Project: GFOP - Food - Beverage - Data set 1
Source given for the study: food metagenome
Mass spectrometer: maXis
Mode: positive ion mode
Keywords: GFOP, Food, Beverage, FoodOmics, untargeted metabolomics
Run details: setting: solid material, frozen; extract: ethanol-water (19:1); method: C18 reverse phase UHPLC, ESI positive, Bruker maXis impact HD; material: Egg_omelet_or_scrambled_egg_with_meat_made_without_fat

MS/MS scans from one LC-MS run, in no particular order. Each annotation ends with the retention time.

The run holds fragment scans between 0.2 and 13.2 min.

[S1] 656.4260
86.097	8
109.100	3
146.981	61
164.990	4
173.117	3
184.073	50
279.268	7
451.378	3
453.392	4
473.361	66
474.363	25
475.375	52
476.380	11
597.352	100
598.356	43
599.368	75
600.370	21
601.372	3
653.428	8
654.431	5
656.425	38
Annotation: Assigned ions: 599.368 C30H57NaO8P+, 597.352 C30H55NaO8P+. C33H64NNaO8P+; most likely C33H64NO8P as [M+Na]+. No structure assigned. Likely class: Glycerophospholipids. Observed at 8.2 min.

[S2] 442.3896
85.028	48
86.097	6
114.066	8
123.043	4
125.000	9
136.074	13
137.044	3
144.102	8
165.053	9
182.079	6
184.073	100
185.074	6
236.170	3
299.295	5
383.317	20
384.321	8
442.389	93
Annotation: Main product ions: 144.102 C7H14NO2+, 86.097 C5H12N+, 85.028 C4H5O2+. CAR 19:0, C26H51NO4, [M+H]+; acylcarnitine by its class-specific fragments. Observed at 8.2 min.

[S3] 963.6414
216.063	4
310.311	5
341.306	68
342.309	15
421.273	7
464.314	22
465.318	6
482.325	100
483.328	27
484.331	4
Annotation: Peaks explained: 341.306 C21H41O3+, 310.311 C20H40NO+, 216.063 C5H15NO6P+. Ion formula C46H97N2O14P2+; adduct and structure open. Likely class: Glycerophospholipids. Observed at 7.6 min.

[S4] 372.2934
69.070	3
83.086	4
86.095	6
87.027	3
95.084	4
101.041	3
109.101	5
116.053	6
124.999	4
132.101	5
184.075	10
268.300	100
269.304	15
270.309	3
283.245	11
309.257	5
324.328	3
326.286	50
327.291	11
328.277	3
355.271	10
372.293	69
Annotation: Fragments: 326.286 C20H40NS+, 283.245 C18H35S+, 268.300 C18H38N+, 116.053 C5H10NS+. C21H42NO2S+; most likely C21H41NO2S as [M+H]+. No structure assigned. Likely class: Carboxylic acids and derivatives. Observed at 8.8 min.
Possible structures for C21H41NO2S [M+H]+ (probability): CCCCCCCCCCCCCCCCCC1NC(C(=O)O)CS1 (in silico) (0.22); something else (0.78)

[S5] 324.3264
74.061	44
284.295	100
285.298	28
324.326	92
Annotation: Peaks explained: 284.295 C18H38NO+, 74.061 C3H8NO+. Ion formula C21H42NO+; adduct and structure open. Observed at 9.8 min.

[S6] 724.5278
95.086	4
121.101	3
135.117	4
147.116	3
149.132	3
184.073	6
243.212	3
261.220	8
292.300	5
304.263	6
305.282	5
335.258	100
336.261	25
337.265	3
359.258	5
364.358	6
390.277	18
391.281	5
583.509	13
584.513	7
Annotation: Peaks explained: 583.509 C39H67O3+, 335.258 C21H35O3+. Ion formula C41H75NO7P+; adduct and structure open. Likely class: Glycerophospholipids. Observed at 9.8 min.

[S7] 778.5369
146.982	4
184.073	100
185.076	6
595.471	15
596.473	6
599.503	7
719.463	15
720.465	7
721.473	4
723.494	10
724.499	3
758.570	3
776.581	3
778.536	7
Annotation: Main product ions: 723.494 C41H72O8P+, 719.463 C41H68O8P+, 599.503 C39H67O4+. Lipid PC 36:6 (C44H76NO8P, [M+H]+); chains and positions are not fixed. Observed at 10.1 min.

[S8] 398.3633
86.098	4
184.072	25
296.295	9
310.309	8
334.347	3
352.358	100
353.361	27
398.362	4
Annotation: C24H48NO3+; most likely C24H47NO3 as [M+H]+. No structure assigned. Observed at 8.1 min.
Possible structures for C24H47NO3 [M+H]+ (probability): 3-methyl-2-(octadecanoylamino)pentanoic acid, CCCCCCCCCCCCCCCCCC(=O)NC(C(=O)O)C(C)CC (0.17); 4-methyl-2-(octadecanoylamino)pentanoic acid, CCCCCCCCCCCCCCCCCC(=O)NC(CC(C)C)C(=O)O (0.04); something else (0.79)

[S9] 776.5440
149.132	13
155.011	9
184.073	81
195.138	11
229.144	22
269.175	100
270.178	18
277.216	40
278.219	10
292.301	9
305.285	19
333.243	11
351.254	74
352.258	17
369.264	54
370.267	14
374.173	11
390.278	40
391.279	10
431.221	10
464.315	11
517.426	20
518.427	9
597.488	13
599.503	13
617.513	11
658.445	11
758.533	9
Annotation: Assigned ions: 517.426 C33H57O4+, 390.278 C27H36NO+, 369.264 C21H37O5+, 277.216 C18H29O2+, 269.175 C15H25O4+, 229.144 C12H21O4+. C41H79NO10P+; most likely C41H78NO10P as [M+H]+. No structure assigned. Likely class: Glycerophospholipids. Observed at 8.3 min.

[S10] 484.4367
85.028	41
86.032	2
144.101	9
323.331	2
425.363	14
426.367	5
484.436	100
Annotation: Peaks explained: 425.363 C26H49O4+, 144.101 C7H14NO2+, 85.028 C4H5O2+. Fragments are those of a acylcarnitine. Mass fits CAR 22:0, C29H57NO4, as [M+H]+. Observed at 9.4 min.

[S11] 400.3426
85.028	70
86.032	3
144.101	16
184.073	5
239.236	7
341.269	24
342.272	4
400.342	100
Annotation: Assigned ions: 341.269 C20H37O4+, 144.101 C7H14NO2+, 85.028 C4H5O2+. Ion formula C23H46NO4+; adduct and structure open. Likely class: Fatty Acyls. Observed at 7.4 min.

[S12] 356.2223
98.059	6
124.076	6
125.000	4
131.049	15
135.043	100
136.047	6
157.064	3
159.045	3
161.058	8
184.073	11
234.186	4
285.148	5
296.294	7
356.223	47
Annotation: Assigned ions: 135.043 C8H7O2+, 131.049 C9H7O+. Ion formula C22H30NO3+; adduct and structure open. Likely class: Benzodioxoles. Observed at 7.5 min.

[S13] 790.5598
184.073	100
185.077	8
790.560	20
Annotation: C42H81NO10P+; most likely C42H80NO10P as [M+H]+. No structure assigned. Likely class: Glycerophospholipids. Observed at 9.1 min.

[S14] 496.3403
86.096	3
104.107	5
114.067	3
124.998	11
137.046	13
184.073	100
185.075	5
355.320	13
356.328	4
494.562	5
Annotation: Fragment formulas: 355.320 C22H43O3+, 104.107 C5H14NO+. Ion formula C24H51NO7P+; adduct and structure open. Likely class: Glycerophospholipids. Observed at 7.9 min.

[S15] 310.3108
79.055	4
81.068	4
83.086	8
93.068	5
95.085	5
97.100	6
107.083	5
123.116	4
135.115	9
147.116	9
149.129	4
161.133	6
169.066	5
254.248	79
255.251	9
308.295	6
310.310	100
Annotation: Main product ions: 254.248 C16H32NO+, 147.116 C11H15+. Ion formula C20H40NO+; adduct and structure open. Observed at 9.2 min.

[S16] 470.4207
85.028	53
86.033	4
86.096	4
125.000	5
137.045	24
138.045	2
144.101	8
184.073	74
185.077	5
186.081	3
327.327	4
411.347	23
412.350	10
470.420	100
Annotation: Fragments: 411.347 C25H47O4+, 144.101 C7H14NO2+, 85.028 C4H5O2+. [M+H]+ of CAR 21:0, C28H55NO4 (rule-based lipid annotation). Branching and the place of the chain on the backbone are not determined. Observed at 8.9 min.

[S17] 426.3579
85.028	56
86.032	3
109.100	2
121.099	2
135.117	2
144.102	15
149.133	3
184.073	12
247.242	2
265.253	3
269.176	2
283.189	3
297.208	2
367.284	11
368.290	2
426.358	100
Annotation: Peaks explained: 367.284 C22H39O4+, 144.102 C7H14NO2+, 85.028 C4H5O2+. [M+H]+ of CAR 18:1, C25H47NO4 (rule-based lipid annotation). Observed at 7.5 min.

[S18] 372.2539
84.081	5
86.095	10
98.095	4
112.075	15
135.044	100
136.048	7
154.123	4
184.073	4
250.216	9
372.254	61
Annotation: Fragment formulas: 250.216 C16H28NO+, 135.044 C8H7O2+, 112.075 C6H10NO+, 86.095 C5H12N+, 84.081 C5H10N+. C23H34NO3+; most likely C23H33NO3 as [M+H]+. No structure assigned. Likely class: Benzodioxoles. Observed at 8.1 min.
Possible structures for C23H33NO3 [M+H]+ (probability): 11-(1,3-benzodioxol-5-yl)-1-piperidin-1-ylundec-10-en-1-one, O=C(CCCCCCCCC=Cc1ccc2c(c1)OCO2)N1CCCCC1 (in silico) (0.22); something else (0.78)

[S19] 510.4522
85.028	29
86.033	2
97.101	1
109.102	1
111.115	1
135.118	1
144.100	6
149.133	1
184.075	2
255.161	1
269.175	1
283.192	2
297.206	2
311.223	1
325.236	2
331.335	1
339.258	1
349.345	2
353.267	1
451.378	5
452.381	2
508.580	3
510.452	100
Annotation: Main product ions: 451.378 C28H51O4+, 349.345 C24H45O+, 297.206 C17H29O4+, 85.028 C4H5O2+. CAR 24:1, C31H59NO4, [M+H]+; acylcarnitine by its class-specific fragments. Double-bond position and branching are not determined. Observed at 9.5 min.

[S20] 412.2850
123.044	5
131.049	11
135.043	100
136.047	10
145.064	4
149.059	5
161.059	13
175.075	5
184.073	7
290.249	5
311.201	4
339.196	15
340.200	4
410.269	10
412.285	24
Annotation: Peaks explained: 339.196 C22H27O3+, 161.059 C10H9O2+, 135.043 C8H7O2+. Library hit: Brachystamide b; C26H37NO3; [M+H]+; CC(C)CNC(=O)C=CC=CCCCCCCCCC=Cc1ccc2c(c1)OCO2. Branching and double-bond position are not determined by this spectrum. (Organoheterocyclic compounds > Benzodioxoles). Observed at 8.6 min.
